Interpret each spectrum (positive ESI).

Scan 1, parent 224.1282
> 91.054	4.2 C7H7+ (C5H11NO3 lost)
> 93.070	9.6 C7H9+ (C5H9NO3 lost)
> 113.963	5.6
> 119.085	14.3 C9H11+ (C3H7NO3 lost)
> 136.112	3.8
> 146.096	5.4 C10H12N+ (C2H6O3 lost)
> 147.080	15.8 C10H11O+ (C2H7NO2 lost)
> 150.091	4.6 C9H12NO+ (C3H6O2 lost)
> 154.086	9.7 C8H12NO2+ (C4H6O lost)
> 164.107	100.0 C10H14NO+ (C2H4O2 lost)
> 165.054	3.7
> 192.102	52.1 C11H14NO2+ (CH4O lost)
> 206.117	4.4 C12H16NO2+ (H2O lost)
> 224.128	35.8 C12H18NO3+ (precursor)
Interpretation: Ion formula C12H18NO3+; adduct and structure open. Retention 414 s.

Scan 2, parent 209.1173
> 57.033	32.4 C3H5O+ (C9H12O2 lost)
> 79.054	30.1 C6H7+ (C6H10O3 lost)
> 81.070	37.6 C6H9+ (C6H8O3 lost)
> 93.070	57.3 C7H9+ (C5H8O3 lost)
> 95.049	29.8 C6H7O+ (C6H10O2 lost)
> 95.085	39.6 C7H11+ (C5H6O3 lost)
> 107.085	49.9 C8H11+ (C4H6O3 lost)
> 111.044	39.4 C6H7O2+ (C6H10O lost)
> 121.065	36.5 C8H9O+ (C4H8O2 lost)
> 121.101	35.5 C9H13+ (C3H4O3 lost)
> 135.080	34.0 C9H11O+ (C3H6O2 lost)
> 149.096	58.5 C10H13O+ (C2H4O2 lost)
> 177.091	29.4
> 209.117	100.0 C12H17O3+ (precursor)
Interpretation: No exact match. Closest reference: Dihydrojasmonic Acid, CCCCCC1C(=O)CCC1CC(=O)O ([M+H-2H2O]+ 177.1274), shifted by +31.9898 (+O2). Ion formula C12H17O3+. The link is tentative. Retention 415 s.

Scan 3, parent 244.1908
> 55.054	8.8 C4H7+ (C9H19NO3 lost)
> 69.070	9.5 C5H9+ (C8H17NO3 lost)
> 81.070	15.7 C6H9+ (C7H17NO3 lost)
> 83.085	18.4 C6H11+ (C7H15NO3 lost)
> 95.085	13.6 C7H11+ (C6H15NO3 lost)
> 97.101	11.4 C7H13+ (C6H13NO3 lost)
> 107.085	11.0 C8H11+ (C5H15NO3 lost)
> 121.101	9.4 C9H13+ (C4H13NO3 lost)
> 163.148	20.6 C12H19+ (CH7NO3 lost)
> 180.174	33.4 C12H22N+ (CH2O2 + H2O lost)
> 181.158	8.3 C12H21O+ (CH5NO2 lost)
> 198.185	8.9 C12H24NO+ (CH2O2 lost)
> 208.169	7.7 C13H22NO+ (2 H2O lost)
> 226.180	100.0 C13H24NO2+ (H2O lost)
Interpretation: C13H26NO3+; most likely C13H25NO3 as [M+H]+. No structure assigned. Likely class: Fatty Acyls. Retention 415 s.
Possible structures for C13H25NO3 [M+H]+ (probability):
- 13-amino-13-oxotridecanoic acid, NC(=O)CCCCCCCCCCCC(=O)O (in silico), p=21%
- something else, p=79%

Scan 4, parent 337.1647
> 189.091	41.5 C12H13O2+ (C6H12O4 lost)
> 203.106	38.8 C13H15O2+ (C5H10O4 lost)
> 217.086	45.3 C13H13O3+ (C5H12O3 lost)
> 217.122	35.8 C14H17O2+ (C4H8O4 lost)
> 231.101	45.5 C14H15O3+ (C4H10O3 lost)
> 231.138	32.1 C15H19O2+ (C3H6O4 lost)
> 245.081	36.9
> 245.117	42.3 C15H17O3+ (C3H8O3 lost)
> 259.096	37.1 C15H15O4+ (C3H10O2 lost)
> 259.133	49.7 C16H19O3+ (C2H6O3 lost)
> 277.107	49.1 C15H17O5+ (C3H8O lost)
> 277.143	35.4 C16H21O4+ (C2H4O2 lost)
> 319.153	40.7 C18H23O5+ (H2O lost)
> 337.164	100.0 C18H25O6+ (precursor)
Interpretation: C18H25O6+; most likely C18H24O6 as [M+H]+. No structure assigned. Retention 416 s.

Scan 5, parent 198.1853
> 55.054	79.2 C4H7+ (C8H17NO lost)
> 57.070	42.8 C4H9+ (C8H15NO lost)
> 69.070	62.4 C5H9+ (C7H15NO lost)
> 81.070	30.1 C6H9+ (C6H15NO lost)
> 83.085	100.0 C6H11+ (C6H13NO lost)
> 97.065	23.9 C6H9O+ (C6H15N lost)
> 97.101	56.3 C7H13+ (C5H11NO lost)
> 100.075	27.7 C5H10NO+ (C7H14 lost)
> 107.085	28.8 C8H11+ (C4H13NO lost)
> 114.091	24.2 C6H12NO+ (C6H12 lost)
> 121.101	22.3 C9H13+ (C3H11NO lost)
> 163.148	61.0 C12H19+ (H2O + NH3 lost)
> 181.159	33.9 C12H21O+ (NH3 lost)
> 198.185	96.1 C12H24NO+ (precursor)
Interpretation: Ion formula C12H24NO+; adduct and structure open. Likely class: Fatty Acyls. Retention 416 s.

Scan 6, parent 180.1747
> 55.054	12.0 C4H7+ (C8H15N lost)
> 67.054	6.5 C5H7+ (C7H15N lost)
> 69.070	6.2 C5H9+ (C7H13N lost)
> 79.054	9.0 C6H7+ (C6H15N lost)
> 81.070	14.6 C6H9+ (C6H13N lost)
> 84.081	6.8 C5H10N+ (C7H12 lost)
> 93.070	10.0 C7H9+ (C5H13N lost)
> 95.085	11.7 C7H11+ (C5H11N lost)
> 96.080	8.7 C6H10N+ (C6H12 lost)
> 107.085	9.7 C8H11+ (C4H11N lost)
> 120.081	7.8
> 121.101	8.1 C9H13+ (C3H9N lost)
> 124.112	5.9 C8H14N+ (C4H8 lost)
> 180.175	100.0 C12H22N+ (precursor)
Interpretation: Ion formula C12H22N+; adduct and structure open. Retention 417 s.

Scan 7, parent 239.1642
> 95.085	20.8 C7H11+ (C7H12O3 lost)
> 105.070	21.9 C8H9+ (C6H14O3 lost)
> 109.101	20.8 C8H13+ (C6H10O3 lost)
> 119.085	27.3 C9H11+ (C5H12O3 lost)
> 123.080	24.9 C8H11O+ (C6H12O2 lost)
> 133.101	24.4 C10H13+ (C4H10O3 lost)
> 137.059	22.4 C8H9O2+ (C6H14O lost)
> 151.075	22.8 C9H11O2+ (C5H12O lost)
> 161.096	28.6 C11H13O+ (C3H10O2 lost)
> 179.070	33.3
> 179.106	36.6 C11H15O2+ (C3H8O lost)
> 207.101	23.8
> 211.111	21.3
> 239.164	100.0 C14H23O3+ (precursor)
Interpretation: Ion formula C14H23O3+; adduct and structure open. Retention 417 s.

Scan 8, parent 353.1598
> 163.075	49.1 C10H11O2+ (C8H14O5 lost)
> 173.096	45.0 C12H13O+ (C6H12O6 lost)
> 187.112	39.7 C13H15O+ (C5H10O6 lost)
> 201.091	43.7 C13H13O2+ (C5H12O5 lost)
> 215.107	53.7 C14H15O2+ (C4H10O5 lost)
> 219.101	46.2 C13H15O3+ (C5H10O4 lost)
> 233.117	55.4 C14H17O3+ (C4H8O4 lost)
> 247.133	41.7 C15H19O3+ (C3H6O4 lost)
> 261.112	51.4 C15H17O4+ (C3H8O3 lost)
> 275.128	57.6 C16H19O4+ (C2H6O3 lost)
> 293.138	60.5 C16H21O5+ (C2H4O2 lost)
> 303.123	41.7 C17H19O5+ (CH6O2 lost)
> 321.133	42.9 C17H21O6+ (CH4O lost)
> 353.158	100.0 C18H25O7+ (precursor)
Interpretation: C18H25O7+; most likely C18H24O7 as [M+H]+. No structure assigned. Retention 419 s.

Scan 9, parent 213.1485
> 81.070	19.0 C6H9+ (C6H12O3 lost)
> 91.054	31.3 C7H7+ (C5H14O3 lost)
> 93.070	38.4 C7H9+ (C5H12O3 lost)
> 97.065	39.5 C6H9O+ (C6H12O2 lost)
> 107.085	22.6 C8H11+ (C4H10O3 lost)
> 111.080	35.6 C7H11O+ (C5H10O2 lost)
> 119.085	100.0 C9H11+ (C3H10O3 lost)
> 133.101	23.8 C10H13+ (C2H8O3 lost)
> 135.117	52.3 C10H15+ (C2H6O3 lost)
> 137.096	23.0 C9H13O+ (C3H8O2 lost)
> 149.132	17.1 C11H17+ (CH2O2 + H2O lost)
> 159.117	29.2 C12H15+ (3 H2O lost)
> 177.127	54.5 C12H17O+ (2 H2O lost)
> 195.138	50.5 C12H19O2+ (H2O lost)
Interpretation: C12H21O3+; most likely C12H20O3 as [M+H]+. No structure assigned. Retention 419 s.

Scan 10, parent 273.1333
> 95.085	39.4 C7H11+ (C6H10O6 lost)
> 107.085	81.0 C8H11+ (C5H10O6 lost)
> 111.044	44.0 C6H7O2+ (C7H14O4 lost)
> 111.080	43.4 C7H11O+ (C6H10O5 lost)
> 121.065	42.7 C8H9O+ (C5H12O5 lost)
> 135.080	100.0 C9H11O+ (C4H10O5 lost)
> 153.091	43.6 C9H13O2+ (C4H8O4 lost)
> 157.101	41.5 C12H13+ (CH8O6 lost)
> 163.075	94.5 C10H11O2+ (C3H10O4 lost)
> 171.101	57.1 C9H15O3+ (C4H6O3 lost)
> 177.091	58.9 C11H13O2+ (C2H8O4 lost)
> 185.096	49.8
> 213.091	60.4
> 213.127	46.0
Interpretation: C13H21O6+; most likely C13H20O6 as [M+H]+. No structure assigned. Retention 420 s.

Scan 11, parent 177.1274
> 79.054	31.8 C6H7+ (C6H10O lost)
> 91.054	69.2 C7H7+ (C5H10O lost)
> 93.070	62.0 C7H9+ (C5H8O lost)
> 105.070	41.5 C8H9+ (C4H8O lost)
> 107.085	36.8 C8H11+ (C4H6O lost)
> 117.070	47.6 C9H9+ (C3H8O lost)
> 119.085	37.4 C9H11+ (C3H6O lost)
> 121.065	37.4 C8H9O+ (C4H8 lost)
> 121.101	31.2 C9H13+ (C3H4O lost)
> 131.085	64.7 C10H11+ (C2H6O lost)
> 135.080	36.7 C9H11O+ (C3H6 lost)
> 149.096	57.6 C10H13O+ (C2H4 lost)
> 159.117	29.0 C12H15+ (H2O lost)
> 177.127	100.0 C12H17O+ (precursor)
Interpretation: Ion formula C12H17O+; adduct and structure open. Retention 421 s.

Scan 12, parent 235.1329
> 105.070	25.9 C8H9+ (C6H10O3 lost)
> 119.085	32.1 C9H11+ (C5H8O3 lost)
> 133.101	23.7 C10H13+ (C4H6O3 lost)
> 135.080	18.0 C9H11O+ (C5H8O2 lost)
> 147.080	35.9 C10H11O+ (C4H8O2 lost)
> 151.075	21.3 C9H11O2+ (C5H8O lost)
> 161.060	18.7 C10H9O2+ (C4H10O lost)
> 161.096	45.6 C11H13O+ (C3H6O2 lost)
> 163.075	68.1 C10H11O2+ (C4H8O lost)
> 175.075	57.2 C11H11O2+ (C3H8O lost)
> 175.112	39.2 C12H15O+ (C2H4O2 lost)
> 177.091	47.3 C11H13O2+ (C3H6O lost)
> 217.122	23.9 C14H17O2+ (H2O lost)
> 235.133	100.0 C14H19O3+ (precursor)
Interpretation: Ion formula C14H19O3+; adduct and structure open. Retention 421 s.

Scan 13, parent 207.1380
> 81.070	24.1 C6H9+ (C7H10O2 lost)
> 91.054	34.1 C7H7+ (C6H12O2 lost)
> 93.070	21.5 C7H9+ (C6H10O2 lost)
> 95.085	23.3 C7H11+ (C6H8O2 lost)
> 97.065	17.7 C6H9O+ (C7H10O lost)
> 105.070	42.0 C8H9+ (C5H10O2 lost)
> 119.085	64.2 C9H11+ (C4H8O2 lost)
> 123.080	56.1 C8H11O+ (C5H8O lost)
> 133.101	33.3 C10H13+ (C3H6O2 lost)
> 147.080	29.1 C10H11O+ (C3H8O lost)
> 147.117	27.9 C11H15+ (C2H4O2 lost)
> 161.132	80.0 C12H17+ (CH2O2 lost)
> 189.127	21.8 C13H17O+ (H2O lost)
> 207.138	100.0 C13H19O2+ (precursor)
Interpretation: Ion formula C13H19O2+; adduct and structure open. Retention 422 s.

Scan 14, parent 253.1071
> 105.070	56.0 C8H9+ (C5H8O5 lost)
> 119.085	64.1 C9H11+ (C4H6O5 lost)
> 123.080	35.9 C8H11O+ (C5H6O4 lost)
> 133.065	42.0 C9H9O+ (C4H8O4 lost)
> 147.080	59.9 C10H11O+ (C3H6O4 lost)
> 151.075	73.2 C9H11O2+ (C4H6O3 lost)
> 161.060	29.3 C10H9O2+ (C3H8O3 lost)
> 165.091	43.9 C10H13O2+ (C3H4O3 lost)
> 175.075	44.7 C11H11O2+ (C2H6O3 lost)
> 179.070	94.6 C10H11O3+ (C3H6O2 lost)
> 193.086	100.0 C11H13O3+ (C2H4O2 lost)
> 221.081	35.2 C12H13O4+ (CH4O lost)
> 225.112	90.2 C12H17O4+ (CO lost)
> 253.107	42.1 C13H17O5+ (precursor)
Interpretation: Ion formula C13H17O5+; adduct and structure open. Retention 422 s.

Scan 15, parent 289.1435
> 159.080	23.0 C11H11O+ (C6H10O3 lost)
> 169.101	30.0 C13H13+ (C4H8O4 lost)
> 173.096	30.9 C12H13O+ (C5H8O3 lost)
> 183.117	25.1 C14H15+ (C3H6O4 lost)
> 187.112	31.5 C13H15O+ (C4H6O3 lost)
> 201.091	36.5 C13H13O2+ (C4H8O2 lost)
> 201.127	27.0 C14H17O+ (C3H4O3 lost)
> 211.112	24.2 C15H15O+ (C2H6O3 lost)
> 215.107	35.9 C14H15O2+ (C3H6O2 lost)
> 229.086	44.2 C14H13O3+ (C3H8O lost)
> 229.122	58.2 C15H17O2+ (C2H4O2 lost)
> 243.138	25.1 C16H19O2+ (CH2O2 lost)
> 271.133	27.3 C17H19O3+ (H2O lost)
> 289.143	100.0 C17H21O4+ (precursor)
Interpretation: Ion formula C17H21O4+; adduct and structure open. Retention 422 s.

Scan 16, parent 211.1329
> 91.054	39.5 C7H7+ (C5H12O3 lost)
> 105.070	31.9 C8H9+ (C4H10O3 lost)
> 109.065	21.3 C7H9O+ (C5H10O2 lost)
> 119.085	22.1 C9H11+ (C3H8O3 lost)
> 123.080	20.3 C8H11O+ (C4H8O2 lost)
> 133.101	100.0 C10H13+ (C2H6O3 lost)
> 137.096	20.1 C9H13O+ (C3H6O2 lost)
> 151.075	35.3 C9H11O2+ (C3H8O lost)
> 151.112	49.7 C10H15O+ (C2H4O2 lost)
> 155.085	22.3
> 161.096	42.8 C11H13O+ (CH6O2 lost)
> 169.101	24.4
> 179.106	51.3 C11H15O2+ (CH4O lost)
> 183.117	21.2
Interpretation: Ion formula C12H19O3+; adduct and structure open. Retention 423 s.

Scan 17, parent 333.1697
> 199.111	15.2 C14H15O+ (C5H10O4 lost)
> 213.090	19.0 C14H13O2+ (C5H12O3 lost)
> 217.085	24.2 C13H13O3+ (C6H12O2 lost)
> 227.106	17.7 C15H15O2+ (C4H10O3 lost)
> 241.121	16.5 C16H17O2+ (C3H8O3 lost)
> 255.101	15.8 C16H15O3+ (C3H10O2 lost)
> 255.137	16.2 C17H19O2+ (C2H6O3 lost)
> 273.111	24.6 C16H17O4+ (C3H8O lost)
> 273.148	30.5 C17H21O3+ (C2H4O2 lost)
> 287.127	14.9 C17H19O4+ (C2H6O lost)
> 287.163	15.1 C18H23O3+ (CH2O2 lost)
> 301.142	20.2 C18H21O4+ (CH4O lost)
> 315.158	21.4 C19H23O4+ (H2O lost)
> 333.168	100.0 C19H25O5+ (precursor)
Interpretation: Ion formula C19H25O5+; adduct and structure open. Retention 423 s.

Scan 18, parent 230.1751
> 67.054	7.7 C5H7+ (C7H17NO3 lost)
> 69.070	35.7 C5H9+ (C7H15NO3 lost)
> 81.070	9.6 C6H9+ (C6H15NO3 lost)
> 83.085	9.3 C6H11+ (C6H13NO3 lost)
> 93.070	14.5 C7H9+ (C5H15NO3 lost)
> 95.085	9.9 C7H11+ (C5H13NO3 lost)
> 97.065	15.0 C6H9O+ (C6H15NO2 lost)
> 107.085	14.8 C8H11+ (C4H13NO3 lost)
> 135.117	51.2 C10H15+ (C2H9NO3 lost)
> 152.143	22.6 C10H18N+ (C2H6O3 lost)
> 153.127	31.2 C10H17O+ (C2H7NO2 lost)
> 163.112	7.4 C11H15O+ (CH9NO2 lost)
> 170.154	10.1 C10H20NO+ (C2H4O2 lost)
> 198.149	100.0 C11H20NO2+ (CH4O lost)
Interpretation: C12H24NO3+; most likely C12H23NO3 as [M+H]+. No structure assigned. Likely class: Fatty Acyls. Retention 424 s.

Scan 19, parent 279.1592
> 95.049	20.6 C6H7O+ (C10H16O3 lost)
> 107.049	21.9 C7H7O+ (C9H16O3 lost)
> 131.085	23.3 C10H11+ (C6H12O4 lost)
> 149.059	41.6 C9H9O2+ (C7H14O2 lost)
> 159.080	33.7 C11H11O+ (C5H12O3 lost)
> 159.117	19.4 C12H15+ (C4H8O4 lost)
> 173.096	23.4 C12H13O+ (C4H10O3 lost)
> 187.075	21.2
> 201.091	19.8 C13H13O2+ (C3H10O2 lost)
> 205.122	28.0 C13H17O2+ (C3H6O2 lost)
> 219.101	39.7 C13H15O3+ (C3H8O lost)
> 219.138	21.9 C14H19O2+ (C2H4O2 lost)
> 247.133	100.0 C15H19O3+ (CH4O lost)
> 279.159	38.0 C16H23O4+ (precursor)
Interpretation: Ion formula C16H23O4+; adduct and structure open. Retention 425 s.

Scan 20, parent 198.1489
> 55.054	17.5 C4H7+ (C7H13NO2 lost)
> 57.070	16.9 C4H9+ (C7H11NO2 lost)
> 67.054	19.2 C5H7+ (C6H13NO2 lost)
> 69.070	100.0 C5H9+ (C6H11NO2 lost)
> 79.054	21.0 C6H7+ (C5H13NO2 lost)
> 81.070	21.4 C6H9+ (C5H11NO2 lost)
> 93.070	38.1 C7H9+ (C4H11NO2 lost)
> 95.085	16.9 C7H11+ (C4H9NO2 lost)
> 97.064	25.8 C6H9O+ (C5H11NO lost)
> 107.085	31.0 C8H11+ (C3H9NO2 lost)
> 135.117	67.7 C10H15+ (CH5NO2 lost)
> 152.143	55.3 C10H18N+ (CH2O2 lost)
> 153.127	27.6 C10H17O+ (CH3NO lost)
> 198.149	57.9 C11H20NO2+ (precursor)
Interpretation: Ion formula C11H20NO2+; adduct and structure open. Retention 425 s.

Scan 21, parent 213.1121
> 55.018	27.1 C3H3O+ (C8H14O3 lost)
> 79.054	12.5 C6H7+ (C5H10O4 lost)
> 91.054	8.2 C7H7+ (C4H10O4 lost)
> 93.070	16.5 C7H9+ (C4H8O4 lost)
> 95.049	7.3 C6H7O+ (C5H10O3 lost)
> 107.085	42.7 C8H11+ (C3H6O4 lost)
> 111.044	10.5
> 117.070	9.4
> 125.096	77.0 C8H13O+ (C3H4O3 lost)
> 135.080	24.2 C9H11O+ (C2H6O3 lost)
> 153.091	100.0 C9H13O2+ (C2H4O2 lost)
> 163.075	10.6 C10H11O2+ (CH6O2 lost)
> 181.086	35.1 C10H13O3+ (CH4O lost)
> 199.096	9.3 C10H15O4+ (CH2 lost)
Interpretation: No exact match. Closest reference: Genipin, COC(=O)C1=COC(O)C2C(CO)=CCC12 ([M+H-H2O]+ 209.0808), shifted by +4.0313 (+H4). Ion formula C11H17O4+. The formula is firmer than the structure. Retention 425 s.

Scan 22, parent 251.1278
> 67.054	8.9 C5H7+ (C9H12O4 lost)
> 125.060	35.1 C7H9O2+ (C7H10O2 lost)
> 131.086	8.3 C10H11+ (C4H8O4 lost)
> 145.101	10.4 C11H13+ (C3H6O4 lost)
> 147.080	7.5 C10H11O+ (C4H8O3 lost)
> 149.060	8.5 C9H9O2+ (C5H10O2 lost)
> 163.112	7.7 C11H15O+ (C3H4O3 lost)
> 173.096	13.8 C12H13O+ (C2H6O3 lost)
> 175.075	34.7 C11H11O2+ (C3H8O2 lost)
> 177.091	10.3 C11H13O2+ (C3H6O2 lost)
> 191.107	75.6 C12H15O2+ (C2H4O2 lost)
> 201.091	7.0 C13H13O2+ (CH6O2 lost)
> 219.102	100.0 C13H15O3+ (CH4O lost)
> 251.128	14.3 C14H19O4+ (precursor)
Interpretation: Ion formula C14H19O4+; adduct and structure open. Retention 426 s.

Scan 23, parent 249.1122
> 81.033	27.4 C5H5O+ (C9H12O3 lost)
> 105.070	15.0 C8H9+ (C6H8O4 lost)
> 119.085	16.9 C9H11+ (C5H6O4 lost)
> 133.101	14.8 C10H13+ (C4H4O4 lost)
> 143.085	15.0 C11H11+ (C3H6O4 lost)
> 147.080	15.8 C10H11O+ (C4H6O3 lost)
> 161.096	25.8 C11H13O+ (C3H4O3 lost)
> 175.075	14.7 C11H11O2+ (C3H6O2 lost)
> 175.112	13.3 C12H15O+ (C2H2O3 lost)
> 189.091	100.0 C12H13O2+ (C2H4O2 lost)
> 189.127	15.3
> 203.107	16.1 C13H15O2+ (CH2O2 lost)
> 231.102	17.6 C14H15O3+ (H2O lost)
> 249.112	46.5 C14H17O4+ (precursor)
Interpretation: Ion formula C14H17O4+; adduct and structure open. Retention 427 s.

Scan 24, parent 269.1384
> 107.085	22.0 C8H11+ (C6H10O5 lost)
> 109.101	4.4 C8H13+ (C6H8O5 lost)
> 121.101	7.4 C9H13+ (C5H8O5 lost)
> 135.080	10.5 C9H11O+ (C5H10O4 lost)
> 139.112	15.5 C9H15O+ (C5H6O4 lost)
> 149.096	13.9 C10H13O+ (C4H8O4 lost)
> 167.107	38.3 C10H15O2+ (C4H6O3 lost)
> 177.091	10.2 C11H13O2+ (C3H8O3 lost)
> 191.107	4.1 C12H15O2+ (C2H6O3 lost)
> 195.102	100.0 C11H15O3+ (C3H6O2 lost)
> 205.086	4.2 C12H13O3+ (C2H8O2 lost)
> 209.117	15.4 C12H17O3+ (C2H4O2 lost)
> 237.112	35.4 C13H17O4+ (CH4O lost)
> 269.138	7.1 C14H21O5+ (precursor)
Interpretation: Ion formula C14H21O5+; adduct and structure open. Retention 427 s.

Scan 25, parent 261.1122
> 131.085	27.0 C10H11+ (C5H6O4 lost)
> 145.101	28.8 C11H13+ (C4H4O4 lost)
> 159.080	35.4 C11H11O+ (C4H6O3 lost)
> 159.117	22.7 C12H15+ (C3H2O4 lost)
> 173.096	44.3 C12H13O+ (C3H4O3 lost)
> 173.132	20.8 C13H17+ (C2O4 lost)
> 187.075	22.1 C12H11O2+ (C3H6O2 lost)
> 187.112	32.8 C13H15O+ (C2H2O3 lost)
> 201.091	71.1 C13H13O2+ (C2H4O2 lost)
> 201.127	36.9
> 215.107	24.2 C14H15O2+ (CH2O2 lost)
> 243.101	22.2 C15H15O3+ (H2O lost)
> 243.138	22.2
> 261.111	100.0 C15H17O4+ (precursor)
Interpretation: Ion formula C15H17O4+; adduct and structure open. Retention 428 s.

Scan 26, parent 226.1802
> 55.054	3.8 C4H7+ (C9H17NO2 lost)
> 69.070	4.6 C5H9+ (C8H15NO2 lost)
> 81.070	2.7 C6H9+ (C7H15NO2 lost)
> 83.085	4.8 C6H11+ (C7H13NO2 lost)
> 95.085	4.3 C7H11+ (C6H13NO2 lost)
> 110.096	9.4 C7H12N+ (C6H12O2 lost)
> 116.972	4.2
> 117.979	10.5
> 138.091	7.0 C8H12NO+ (C5H12O lost)
> 161.969	2.9
> 180.174	21.9 C12H22N+ (CH2O2 lost)
> 198.185	5.3 C12H24NO+ (CO lost)
> 208.169	57.6 C13H22NO+ (H2O lost)
> 226.180	100.0 C13H24NO2+ (precursor)
Interpretation: C13H24NO2+; most likely C13H23NO2 as [M+H]+. No structure assigned. Retention 428 s.

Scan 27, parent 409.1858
> 243.101	45.4 C15H15O3+ (C6H14O5 lost)
> 257.117	50.9 C16H17O3+ (C5H12O5 lost)
> 271.096	43.2
> 271.133	47.6 C17H19O3+ (C4H10O5 lost)
> 285.112	45.6
> 289.143	42.2 C17H21O4+ (C4H8O4 lost)
> 299.128	60.0 C18H19O4+ (C3H10O4 lost)
> 313.143	49.4 C19H21O4+ (C2H8O4 lost)
> 317.138	65.5 C18H21O5+ (C3H8O3 lost)
> 331.154	69.9 C19H23O5+ (C2H6O3 lost)
> 359.149	67.6 C20H23O6+ (CH6O2 lost)
> 377.159	65.8 C20H25O7+ (CH4O lost)
> 391.175	55.3 C21H27O7+ (H2O lost)
> 409.186	100.0 C21H29O8+ (precursor)
Interpretation: C21H29O8+; most likely C21H28O8 as [M+H]+. No structure assigned. Retention 429 s.

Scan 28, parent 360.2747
> 69.070	7.4 C5H9+
> 81.070	11.5 C6H9+
> 95.085	32.2 C7H11+
> 99.080	9.6 C6H11O+
> 123.080	18.4 C8H11O+
> 140.107	61.7 C8H14NO+
> 155.106	19.8 C9H15O2+
> 158.117	100.0 C8H16NO2+
> 172.133	59.8 C9H18NO2+ (C10H20O3 lost)
> 173.117	7.8 C9H17O3+ (C10H21NO2 lost)
> 190.144	70.1 C9H20NO3+ (C10H18O2 lost)
> 324.253	42.0 C19H34NO3+ (2 H2O lost)
> 342.263	89.5 C19H36NO4+ (H2O lost)
> 360.274	15.7 C19H38NO5+ (precursor)
Interpretation: C19H38NO5+; most likely C19H37NO5 as [M+H]+. No structure assigned. Retention 430 s.

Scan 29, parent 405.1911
> 239.107	18.8 C16H15O2+ (C6H14O5 lost)
> 267.138	18.8 C18H19O2+ (C4H10O5 lost)
> 285.149	18.9 C18H21O3+ (C4H8O4 lost)
> 299.128	21.7 C18H19O4+ (C4H10O3 lost)
> 313.143	22.4 C19H21O4+ (C3H8O3 lost)
> 327.122	21.1 C19H19O5+ (C3H10O2 lost)
> 327.159	28.9 C20H23O4+ (C2H6O3 lost)
> 345.133	28.8 C19H21O6+ (C3H8O lost)
> 345.170	24.4 C20H25O5+ (C2H4O2 lost)
> 373.129	18.7
> 373.165	27.0 C21H25O6+ (CH4O lost)
> 387.144	18.8
> 387.180	34.1 C22H27O6+ (H2O lost)
> 405.190	100.0 C22H29O7+ (precursor)
Interpretation: Ion formula C22H29O7+; adduct and structure open. Retention 431 s.

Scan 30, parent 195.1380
> 57.033	100.0 C3H5O+ (C9H14O lost)
> 79.054	35.6 C6H7+ (C6H12O2 lost)
> 93.070	49.7 C7H9+ (C5H10O2 lost)
> 97.065	21.1 C6H9O+ (C6H10O lost)
> 105.070	45.8 C8H9+ (C4H10O2 lost)
> 107.085	30.6 C8H11+ (C4H8O2 lost)
> 119.085	34.3 C9H11+ (C3H8O2 lost)
> 121.101	61.4 C9H13+ (C3H6O2 lost)
> 123.080	38.5 C8H11O+ (C4H8O lost)
> 135.080	44.5 C9H11O+ (C3H8O lost)
> 135.117	23.1 C10H15+ (C2H4O2 lost)
> 137.096	48.9 C9H13O+ (C3H6O lost)
> 177.127	26.9 C12H17O+ (H2O lost)
> 195.138	34.0 C12H19O2+ (precursor)
Interpretation: Ion formula C12H19O2+; adduct and structure open. Retention 433 s.

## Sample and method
MS platform: Orbitrap Fusion Lumos
Study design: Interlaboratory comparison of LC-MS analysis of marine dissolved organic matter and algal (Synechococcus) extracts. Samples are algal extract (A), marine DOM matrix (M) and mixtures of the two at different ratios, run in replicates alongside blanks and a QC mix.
This injection: method: positive mode, MS2, Orbitrap Fusion Lumos; material: marine dissolved organic matter
Dataset: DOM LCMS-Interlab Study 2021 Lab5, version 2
